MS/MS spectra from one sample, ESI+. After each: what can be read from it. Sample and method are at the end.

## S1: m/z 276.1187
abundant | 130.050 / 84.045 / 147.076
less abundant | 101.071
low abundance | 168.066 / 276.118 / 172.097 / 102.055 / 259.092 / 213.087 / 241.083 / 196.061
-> Composition C10H18N3O6+; not identified further. Likely class: Carboxylic acids and derivatives. tR 97 s.
Assigned peaks: 84.045 C4H6NO+ | 101.071 C4H9N2O+ | 102.055 C4H8NO2+ | 130.050 C5H8NO3+ | 147.076 C5H11N2O3+ | 168.066 C8H10NO3+ | 172.097 C8H14NO3+ | 276.118 precursor

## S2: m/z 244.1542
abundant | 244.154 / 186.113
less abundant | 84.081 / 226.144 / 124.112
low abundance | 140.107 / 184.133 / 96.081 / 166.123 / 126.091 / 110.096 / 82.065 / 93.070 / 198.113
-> Composition C12H22NO4+; not identified further. tR 98 s.
Assigned peaks: 84.081 C5H10N+ | 96.081 C6H10N+ | 110.096 C7H12N+ | 124.112 C8H14N+ | 126.091 C7H12NO+ | 140.107 C8H14NO+ | 166.123 C10H16NO+ loss of C2H6O3 | 184.133 C10H18NO2+ loss of C2H4O2 | 186.113 C9H16NO3+ loss of C3H6O | 226.144 C12H20NO3+ loss of H2O | 244.154 precursor

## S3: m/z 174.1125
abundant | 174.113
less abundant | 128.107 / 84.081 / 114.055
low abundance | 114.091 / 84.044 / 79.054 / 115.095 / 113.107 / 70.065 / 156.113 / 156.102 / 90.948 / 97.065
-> Likely formula C8H15NO3 ([M+H]+, ion C8H16NO3+). tR 99 s.
Assigned peaks: 70.065 C4H8N+ | 79.054 C6H7+ loss of C2H9NO3 | 84.044 C4H6NO+ loss of C4H10O2 | 84.081 C5H10N+ loss of C3H6O3 | 97.065 C6H9O+ loss of C2H7NO2 | 114.055 C5H8NO2+ loss of C3H8O | 114.091 C6H12NO+ loss of C2H4O2 | 128.107 C7H14NO+ loss of CH2O2 | 156.102 C8H14NO2+ loss of H2O | 174.113 precursor

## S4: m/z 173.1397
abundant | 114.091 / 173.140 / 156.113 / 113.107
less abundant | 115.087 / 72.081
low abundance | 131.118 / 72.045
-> [M+H]+, C7H16N4O, C(CCN=C(N)N)CNC(C)=O, Acetylagmatine [level 2]. tR 100 s.
Assigned peaks: 113.107 C6H13N2+ loss of CH4N2O | 114.091 C6H12NO+ loss of CH5N3 | 115.087 C5H11N2O+ loss of C2H6N2 | 131.118 C6H15N2O+ loss of CH2N2 | 156.113 C7H14N3O+ loss of NH3 | 173.140 precursor

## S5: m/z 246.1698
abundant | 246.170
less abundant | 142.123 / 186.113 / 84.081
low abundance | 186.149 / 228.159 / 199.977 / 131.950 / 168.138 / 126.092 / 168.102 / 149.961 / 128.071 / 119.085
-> Composition C12H24NO4+; not identified further. tR 104 s.
Assigned peaks: 84.081 C5H10N+ | 119.085 C9H11+ | 126.092 C7H12NO+ | 128.071 C6H10NO2+ | 142.123 C8H16NO+ | 168.102 C9H14NO2+ loss of C3H10O2 | 168.138 C10H18NO+ loss of C2H6O3 | 186.113 C9H16NO3+ loss of C3H8O | 186.149 C10H20NO2+ loss of C2H4O2 | 228.159 C12H22NO3+ loss of H2O | 246.170 precursor

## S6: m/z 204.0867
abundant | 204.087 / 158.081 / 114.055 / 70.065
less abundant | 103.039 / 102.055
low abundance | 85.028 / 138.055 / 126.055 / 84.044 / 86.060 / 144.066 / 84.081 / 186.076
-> Composition C8H14NO5+; not identified further. Likely class: Carboxylic acids and derivatives. tR 105 s.
Assigned peaks: 70.065 C4H8N+ | 84.044 C4H6NO+ | 84.081 C5H10N+ | 85.028 C4H5O2+ | 86.060 C4H8NO+ | 102.055 C4H8NO2+ | 103.039 C4H7O3+ | 114.055 C5H8NO2+ loss of C3H6O3 | 126.055 C6H8NO2+ loss of C2H6O3 | 138.055 C7H8NO2+ loss of CH6O3 | 144.066 C6H10NO3+ loss of C2H4O2 | 158.081 C7H12NO3+ loss of CH2O2 | 204.087 precursor

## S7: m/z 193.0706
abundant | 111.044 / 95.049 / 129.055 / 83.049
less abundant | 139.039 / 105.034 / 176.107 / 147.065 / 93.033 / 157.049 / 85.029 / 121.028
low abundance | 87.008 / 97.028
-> Neutral formula C7H12O6 ([M+H]+); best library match Quinic acid, SMILES O=C(O)C1(O)CC(O)C(O)C(O)C1. tR 105 s.
Assigned peaks: 83.049 C5H7O+ | 85.029 C4H5O2+ | 87.008 C3H3O3+ | 93.033 C6H5O+ | 95.049 C6H7O+ loss of CH6O5 | 97.028 C5H5O2+ loss of C2H8O4 | 111.044 C6H7O2+ loss of CH6O4 | 121.028 C7H5O2+ loss of H8O4 | 129.055 C6H9O3+ loss of CH2O2 + H2O | 139.039 C7H7O3+ loss of 3 H2O | 147.065 C6H11O4+ loss of CH2O2 | 157.049 C7H9O4+ loss of 2 H2O

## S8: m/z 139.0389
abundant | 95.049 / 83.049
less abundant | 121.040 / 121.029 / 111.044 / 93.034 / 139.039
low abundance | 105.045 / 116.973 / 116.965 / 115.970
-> Composition C7H7O3+; not identified further. Possibly formed in the source. tR 106 s.
Assigned peaks: 83.049 C5H7O+ loss of C2O2 | 93.034 C6H5O+ loss of CH2O2 | 95.049 C6H7O+ loss of CO2 | 111.044 C6H7O2+ loss of CO | 121.029 C7H5O2+ loss of H2O | 139.039 precursor

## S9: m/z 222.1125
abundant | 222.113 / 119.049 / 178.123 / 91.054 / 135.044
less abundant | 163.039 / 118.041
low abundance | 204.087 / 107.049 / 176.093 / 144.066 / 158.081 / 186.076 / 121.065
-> Composition C12H16NO3+; not identified further. tR 107 s.
Assigned peaks: 91.054 C7H7+ | 107.049 C7H7O+ | 118.041 C8H6O+• | 119.049 C8H7O+ | 135.044 C8H7O2+ loss of C4H9NO | 144.066 C6H10NO3+ loss of C6H6 | 163.039 C9H7O3+ loss of C3H9N | 178.123 C11H16NO+ loss of CO2 | 222.113 precursor

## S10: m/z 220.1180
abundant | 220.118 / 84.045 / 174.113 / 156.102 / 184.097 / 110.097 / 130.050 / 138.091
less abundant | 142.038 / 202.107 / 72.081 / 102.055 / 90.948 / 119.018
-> Likely formula C9H17NO5 ([M+H]+, ion C9H18NO5+). Likely class: Carboxylic acids and derivatives. tR 109 s.
Assigned peaks: 72.081 C4H10N+ | 84.045 C4H6NO+ | 102.055 C4H8NO2+ | 110.097 C7H12N+ | 130.050 C5H8NO3+ loss of C4H10O2 | 138.091 C8H12NO+ loss of CH6O4 | 156.102 C8H14NO2+ loss of CH2O2 + H2O | 174.113 C8H16NO3+ loss of CH2O2 | 184.097 C9H14NO3+ loss of 2 H2O | 202.107 C9H16NO4+ loss of H2O | 220.118 precursor
Chance of each structure for C9H17NO5 [M+H]+: 2-(2-hydroxybutylamino)pentanedioic acid, CCC(O)CNC(CCC(=O)O)C(=O)O (11%) | CC(O)C(C)NC(CCC(=O)O)C(=O)O (in silico) (8%) | O=C(O)CCC(NCCCCO)C(=O)O (in silico) (3%) | other (78%)

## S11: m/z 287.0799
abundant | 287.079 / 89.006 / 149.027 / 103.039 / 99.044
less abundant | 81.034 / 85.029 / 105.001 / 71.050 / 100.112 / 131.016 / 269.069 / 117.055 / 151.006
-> Likely formula C9H18O8S ([M+H]+, ion C9H19O8S+). tR 109 s.
Assigned peaks: 71.050 C4H7O+ | 81.034 C5H5O+ | 85.029 C4H5O2+ | 89.006 C3H5OS+ | 99.044 C5H7O2+ | 103.039 C4H7O3+ | 105.001 C3H5O2S+ | 117.055 C5H9O3+ | 131.016 C5H7O2S+ | 149.027 C5H9O3S+ | 151.006 C4H7O4S+ | 269.069 C9H17O7S+ loss of H2O | 287.079 precursor
Chance of each structure for C9H18O8S [M+H]+: O=C(O)C(O)CCS(=O)CC(O)C(O)C(O)CO (in silico) (13%) | other (87%)

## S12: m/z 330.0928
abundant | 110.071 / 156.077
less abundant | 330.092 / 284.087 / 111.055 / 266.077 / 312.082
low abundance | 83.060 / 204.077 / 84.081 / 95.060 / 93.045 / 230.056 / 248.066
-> Likely formula C12H15N3O8 ([M+H]+, ion C12H16N3O8+). Likely class: Carboxylic acids and derivatives. tR 112 s.
Assigned peaks: 83.060 C4H7N2+ | 84.081 C5H10N+ | 93.045 C5H5N2+ | 95.060 C5H7N2+ | 110.071 C5H8N3+ | 111.055 C5H7N2O+ | 156.077 C6H10N3O2+ | 204.077 C10H10N3O2+ | 266.077 C11H12N3O5+ loss of CH2O2 + H2O | 284.087 C11H14N3O6+ loss of CH2O2 | 312.082 C12H14N3O7+ loss of H2O | 330.092 precursor
Chance of each structure for C12H15N3O8 [M+H]+: O=C(O)CC(O)(CC(=O)NC(Cc1cnc[nH]1)C(=O)O)C(=O)O (in silico) (13%) | O=C(O)CC(O)(CC(=O)O)C(=O)NC(Cc1cnc[nH]1)C(=O)O (in silico) (6%) | other (81%)

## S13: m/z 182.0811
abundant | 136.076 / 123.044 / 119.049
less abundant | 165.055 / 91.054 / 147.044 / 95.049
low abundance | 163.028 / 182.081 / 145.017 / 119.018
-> C9H11NO3, seen as [M+H]+. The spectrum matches Tyrosine, NC(Cc1ccc(O)cc1)C(=O)O (MSI level 2). tR 113 s.
Assigned peaks: 91.054 C7H7+ loss of C2H5NO3 | 95.049 C6H7O+ loss of C3H5NO2 | 119.049 C8H7O+ loss of CH5NO2 | 123.044 C7H7O2+ loss of C2H5NO | 136.076 C8H10NO+ loss of CH2O2 | 147.044 C9H7O2+ loss of H2O + NH3 | 165.055 C9H9O3+ loss of NH3 | 182.081 precursor

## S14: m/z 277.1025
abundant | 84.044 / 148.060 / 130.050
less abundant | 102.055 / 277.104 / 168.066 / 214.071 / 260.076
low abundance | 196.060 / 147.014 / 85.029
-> Level 2: .gamma.-Glutamyl-L-glutamic Acid | C10H16N2O7 | [M+H]+ | NC(CCC(=O)NC(CCC(=O)O)C(=O)O)C(=O)O. tR 115 s.
Assigned peaks: 84.044 C4H6NO+ | 85.029 C4H5O2+ | 102.055 C4H8NO2+ | 130.050 C5H8NO3+ | 148.060 C5H10NO4+ | 168.066 C8H10NO3+ | 196.060 C9H10NO4+ loss of CH7NO3 | 214.071 C9H12NO5+ loss of CH5NO2 | 260.076 C10H14NO7+ loss of NH3 | 277.104 precursor

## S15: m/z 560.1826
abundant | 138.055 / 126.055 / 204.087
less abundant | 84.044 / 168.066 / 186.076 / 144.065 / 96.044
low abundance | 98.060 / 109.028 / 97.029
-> Composition C20H34NO17+; not identified further. Likely class: Organooxygen compounds. tR 115 s.
Assigned peaks: 84.044 C4H6NO+ | 96.044 C5H6NO+ | 98.060 C5H8NO+ | 126.055 C6H8NO2+ | 138.055 C7H8NO2+ | 144.065 C6H10NO3+ | 168.066 C8H10NO3+ | 186.076 C8H12NO4+ | 204.087 C8H14NO5+

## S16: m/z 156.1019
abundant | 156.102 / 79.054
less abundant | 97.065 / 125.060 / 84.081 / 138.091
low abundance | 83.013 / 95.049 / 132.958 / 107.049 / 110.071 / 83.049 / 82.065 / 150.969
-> Composition C8H14NO2+; not identified further. tR 117 s.
Assigned peaks: 79.054 C6H7+ loss of C2H7NO2 | 82.065 C5H8N+ loss of C3H6O2 | 83.013 C4H3O2+ loss of C4H11N | 83.049 C5H7O+ loss of C3H7NO | 84.081 C5H10N+ loss of C3H4O2 | 95.049 C6H7O+ loss of C2H7NO | 97.065 C6H9O+ loss of C2H5NO | 107.049 C7H7O+ loss of CH7NO | 125.060 C7H9O2+ loss of CH5N | 138.091 C8H12NO+ loss of H2O | 156.102 precursor

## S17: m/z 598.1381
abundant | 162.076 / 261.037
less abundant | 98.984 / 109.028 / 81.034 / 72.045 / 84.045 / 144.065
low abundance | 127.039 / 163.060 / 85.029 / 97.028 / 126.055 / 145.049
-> Composition C18H33NO19P+; not identified further. Likely class: Organooxygen compounds. tR 118 s.
Assigned peaks: 72.045 C3H6NO+ | 81.034 C5H5O+ | 84.045 C4H6NO+ | 85.029 C4H5O2+ | 98.984 H4O4P+ | 109.028 C6H5O2+ | 127.039 C6H7O3+ | 144.065 C6H10NO3+ | 162.076 C6H12NO4+ | 163.060 C6H11O5+ | 261.037 C6H14O9P+

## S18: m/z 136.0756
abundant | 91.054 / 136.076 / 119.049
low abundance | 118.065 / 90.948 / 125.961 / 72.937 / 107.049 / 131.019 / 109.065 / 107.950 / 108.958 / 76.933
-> Composition C8H10NO+; not identified further. tR 118 s.
Assigned peaks: 91.054 C7H7+ loss of CH3NO | 118.065 C8H8N+ loss of H2O | 119.049 C8H7O+ loss of NH3 | 136.076 precursor

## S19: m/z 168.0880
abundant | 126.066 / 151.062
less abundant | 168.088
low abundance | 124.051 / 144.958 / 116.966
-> Likely formula C6H9N5O ([M+H]+, ion C6H10N5O+). Likely class: Diazines. tR 119 s.
Assigned peaks: 126.066 C5H8N3O+ loss of CH2N2 | 151.062 C6H7N4O+ loss of NH3 | 168.088 precursor

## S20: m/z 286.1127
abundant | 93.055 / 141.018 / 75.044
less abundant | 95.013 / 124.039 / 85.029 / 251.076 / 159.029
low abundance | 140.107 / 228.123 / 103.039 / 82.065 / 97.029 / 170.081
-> Likely formula C9H16O9 ([M+NH4]+, ion C9H20NO9+). tR 123 s.
Assigned peaks: 75.044 C3H7O2+ | 85.029 C4H5O2+ | 93.055 C3H9O3+ | 95.013 C5H3O2+ | 103.039 C4H7O3+ | 141.018 C6H5O4+ | 159.029 C6H7O5+ | 251.076 C9H15O8+ loss of H2O + NH3

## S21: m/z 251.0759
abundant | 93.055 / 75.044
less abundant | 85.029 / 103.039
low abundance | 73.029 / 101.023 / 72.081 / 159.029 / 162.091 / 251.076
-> Best ion formula, uncertain: C9H15O8+. tR 125 s.
Assigned peaks: 73.029 C3H5O2+ | 75.044 C3H7O2+ | 85.029 C4H5O2+ | 93.055 C3H9O3+ | 101.023 C4H5O3+ | 103.039 C4H7O3+ | 251.076 precursor
Chance of each structure for C9H14O8 [M+H]+: O=C1OC(C(O)CO)C(OCC(O)CO)=C1O (19%) | O=C1OC(C(O)CO)C(O)=C1OCC(O)CO (12%) | O=C1OC(C(CO)OCC(O)CO)C(O)=C1O (5%) | other (64%)

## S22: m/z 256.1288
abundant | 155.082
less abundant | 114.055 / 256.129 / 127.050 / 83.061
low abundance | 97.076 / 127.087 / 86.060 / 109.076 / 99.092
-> Composition C11H18N3O4+; not identified further. tR 133 s.
Assigned peaks: 83.061 C4H7N2+ | 86.060 C4H8NO+ | 97.076 C5H9N2+ | 114.055 C5H8NO2+ | 127.050 C5H7N2O2+ | 127.087 C6H11N2O+ | 155.082 C7H11N2O2+ | 256.129 precursor

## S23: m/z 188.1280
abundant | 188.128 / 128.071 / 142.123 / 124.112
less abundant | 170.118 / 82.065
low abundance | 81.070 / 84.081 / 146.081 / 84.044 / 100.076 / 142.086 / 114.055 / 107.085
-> Likely formula C9H17NO3 ([M+H]+, ion C9H18NO3+). Likely class: Carboxylic acids and derivatives. tR 135 s.
Assigned peaks: 81.070 C6H9+ | 82.065 C5H8N+ | 84.044 C4H6NO+ | 84.081 C5H10N+ | 100.076 C5H10NO+ loss of C4H8O2 | 107.085 C8H11+ loss of CH7NO3 | 114.055 C5H8NO2+ loss of C4H10O | 124.112 C8H14N+ loss of CH2O2 + H2O | 128.071 C6H10NO2+ loss of C3H8O | 142.086 C7H12NO2+ loss of C2H6O | 142.123 C8H16NO+ loss of CH2O2 | 146.081 C6H12NO3+ loss of C3H6 | 170.118 C9H16NO2+ loss of H2O | 188.128 precursor
Chance of each structure for C9H17NO3 [M+H]+: 1-butyl-4-hydroxypyrrolidine-2-carboxylic acid, CCCCN1CC(O)CC1C(=O)O (10%) | other (90%)

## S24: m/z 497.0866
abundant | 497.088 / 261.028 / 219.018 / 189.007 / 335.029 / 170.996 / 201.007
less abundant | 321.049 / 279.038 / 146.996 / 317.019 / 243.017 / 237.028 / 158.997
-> Unassigned. tR 138 s.

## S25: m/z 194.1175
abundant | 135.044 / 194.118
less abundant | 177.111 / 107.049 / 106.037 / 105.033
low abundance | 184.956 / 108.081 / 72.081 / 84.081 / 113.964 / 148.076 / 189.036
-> Composition C11H16NO2+; not identified further. tR 140 s.
Assigned peaks: 105.033 C7H5O+ loss of C4H11NO | 107.049 C7H7O+ loss of C4H9NO | 135.044 C8H7O2+ loss of C3H9N | 194.118 precursor

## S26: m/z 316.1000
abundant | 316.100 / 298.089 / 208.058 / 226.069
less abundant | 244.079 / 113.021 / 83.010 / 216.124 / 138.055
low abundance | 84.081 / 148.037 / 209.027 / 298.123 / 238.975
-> Level 3: C11H19NO8 | [M+Na]+ | N-Acetylmuramic Acid or isomer | CC(=O)NC1C(O)OC(CO)C(O)C1OC(C)C(=O)O. tR 142 s.
Assigned peaks: 83.010 C2H4NaO2+ | 113.021 C3H6NaO3+ | 138.055 C7H8NO2+ | 148.037 C6H7NNaO2+ | 208.058 C8H11NNaO4+ | 226.069 C8H13NNaO5+ loss of C3H6O3 | 244.079 C8H15NNaO6+ loss of C3H4O2 | 298.089 C11H17NNaO7+ loss of H2O | 316.100 precursor

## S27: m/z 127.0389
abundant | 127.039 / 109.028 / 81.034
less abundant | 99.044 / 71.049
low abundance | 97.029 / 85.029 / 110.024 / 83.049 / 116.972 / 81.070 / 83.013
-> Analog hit: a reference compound | Cc1cc(O)c(C)o1 | [M+H]+ | delta +13.9793 | +O -H2. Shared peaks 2, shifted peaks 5. Ion C6H7O3+, neutral C6H6O3. Most simply CH2 oxidized to a carbonyl, position undetermined. The scaffold is a hypothesis. tR 142 s.
Assigned peaks: 71.049 C4H7O+ loss of C2O2 | 81.034 C5H5O+ loss of CH2O2 | 83.013 C4H3O2+ loss of C2H4O | 85.029 C4H5O2+ loss of C2H2O | 99.044 C5H7O2+ loss of CO | 109.028 C6H5O2+ loss of H2O | 127.039 precursor

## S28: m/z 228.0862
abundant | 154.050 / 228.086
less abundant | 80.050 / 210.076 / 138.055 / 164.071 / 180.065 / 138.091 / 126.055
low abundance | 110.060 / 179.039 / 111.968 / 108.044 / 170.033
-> Composition C10H14NO5+; not identified further. tR 151 s.
Assigned peaks: 80.050 C5H6N+ | 108.044 C6H6NO+ | 110.060 C6H8NO+ | 126.055 C6H8NO2+ | 138.055 C7H8NO2+ loss of C3H6O3 | 138.091 C8H12NO+ loss of C2H2O4 | 154.050 C7H8NO3+ loss of C3H6O2 | 164.071 C9H10NO2+ loss of CH2O2 + H2O | 180.065 C9H10NO3+ loss of CH4O2 | 210.076 C10H12NO4+ loss of H2O | 228.086 precursor

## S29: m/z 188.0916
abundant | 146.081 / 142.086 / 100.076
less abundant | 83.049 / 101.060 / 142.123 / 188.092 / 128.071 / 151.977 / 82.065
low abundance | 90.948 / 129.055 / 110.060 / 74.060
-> Likely formula C8H13NO4 ([M+H]+, ion C8H14NO4+). tR 153 s.
Assigned peaks: 74.060 C3H8NO+ | 82.065 C5H8N+ | 83.049 C5H7O+ | 100.076 C5H10NO+ loss of C3H4O3 | 101.060 C5H9O2+ loss of C3H5NO2 | 110.060 C6H8NO+ loss of C2H6O3 | 128.071 C6H10NO2+ loss of C2H4O2 | 129.055 C6H9O3+ loss of C2H5NO | 142.086 C7H12NO2+ loss of CH2O2 | 146.081 C6H12NO3+ loss of C2H2O | 188.092 precursor

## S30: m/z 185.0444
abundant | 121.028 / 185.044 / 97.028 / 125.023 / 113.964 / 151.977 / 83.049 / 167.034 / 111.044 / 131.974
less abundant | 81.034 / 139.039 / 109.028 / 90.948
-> Composition C8H9O5+; not identified further. tR 156 s.
Assigned peaks: 81.034 C5H5O+ | 83.049 C5H7O+ | 97.028 C5H5O2+ loss of C3H4O3 | 109.028 C6H5O2+ loss of C2H4O3 | 111.044 C6H7O2+ loss of C2H2O3 | 121.028 C7H5O2+ loss of CH2O2 + H2O | 125.023 C6H5O3+ loss of C2H4O2 | 139.039 C7H7O3+ loss of CH2O2 | 167.034 C8H7O4+ loss of H2O | 185.044 precursor

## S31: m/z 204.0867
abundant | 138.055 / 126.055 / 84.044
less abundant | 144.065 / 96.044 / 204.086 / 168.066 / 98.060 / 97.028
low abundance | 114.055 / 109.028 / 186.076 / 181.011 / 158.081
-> [M+H-H2O]+, C8H15NO6, CC(=O)NC1C(O)OC(CO)C(O)C1O, N-acetylglucosamine [level 2] The isomer N-Acetyl-D-Mannosamine (CC(O)=NC(C=O)C(O)C(O)C(O)CO) fits about as well. tR 165 s.
Assigned peaks: 84.044 C4H6NO+ | 96.044 C5H6NO+ | 97.028 C5H5O2+ | 98.060 C5H8NO+ | 109.028 C6H5O2+ loss of C2H9NO3 | 114.055 C5H8NO2+ loss of C3H6O3 | 126.055 C6H8NO2+ loss of C2H6O3 | 138.055 C7H8NO2+ loss of CH6O3 | 144.065 C6H10NO3+ loss of C2H4O2 | 168.066 C8H10NO3+ loss of 2 H2O | 186.076 C8H12NO4+ loss of H2O | 204.086 precursor

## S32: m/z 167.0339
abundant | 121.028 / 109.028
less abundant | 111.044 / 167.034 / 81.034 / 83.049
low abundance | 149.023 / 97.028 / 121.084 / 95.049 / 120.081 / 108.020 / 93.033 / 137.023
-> Composition C8H7O4+; not identified further. tR 166 s.
Assigned peaks: 81.034 C5H5O+ loss of C3H2O3 | 83.049 C5H7O+ loss of C3O3 | 93.033 C6H5O+ loss of C2H2O3 | 95.049 C6H7O+ loss of C2O3 | 97.028 C5H5O2+ loss of C3H2O2 | 109.028 C6H5O2+ loss of C2H2O2 | 111.044 C6H7O2+ loss of C2O2 | 121.028 C7H5O2+ loss of CH2O2 | 149.023 C8H5O3+ loss of H2O | 167.034 precursor

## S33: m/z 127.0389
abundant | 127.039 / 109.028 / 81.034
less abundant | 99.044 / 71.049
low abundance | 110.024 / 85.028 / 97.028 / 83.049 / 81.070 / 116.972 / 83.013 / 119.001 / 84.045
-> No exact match. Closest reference: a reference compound, Cc1cc(O)c(C)o1 ([M+H]+ 113.0597), shifted by +13.9793 (+O -H2). 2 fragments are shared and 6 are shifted. Likely C6H6O3, observed as [M+H]+. Reads as CH2 oxidized to a carbonyl. The link is tentative. tR 170 s.
Assigned peaks: 71.049 C4H7O+ loss of C2O2 | 81.034 C5H5O+ loss of CH2O2 | 83.013 C4H3O2+ loss of C2H4O | 85.028 C4H5O2+ loss of C2H2O | 99.044 C5H7O2+ loss of CO | 109.028 C6H5O2+ loss of H2O | 127.039 precursor

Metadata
Source: Solanum lycopersicum
Instrument: Q Exactive
Method: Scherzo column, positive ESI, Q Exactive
Material: Roots
Extract: methanol-water (1:1)
Data set: Tomato Endophyte Positive Mode
Repository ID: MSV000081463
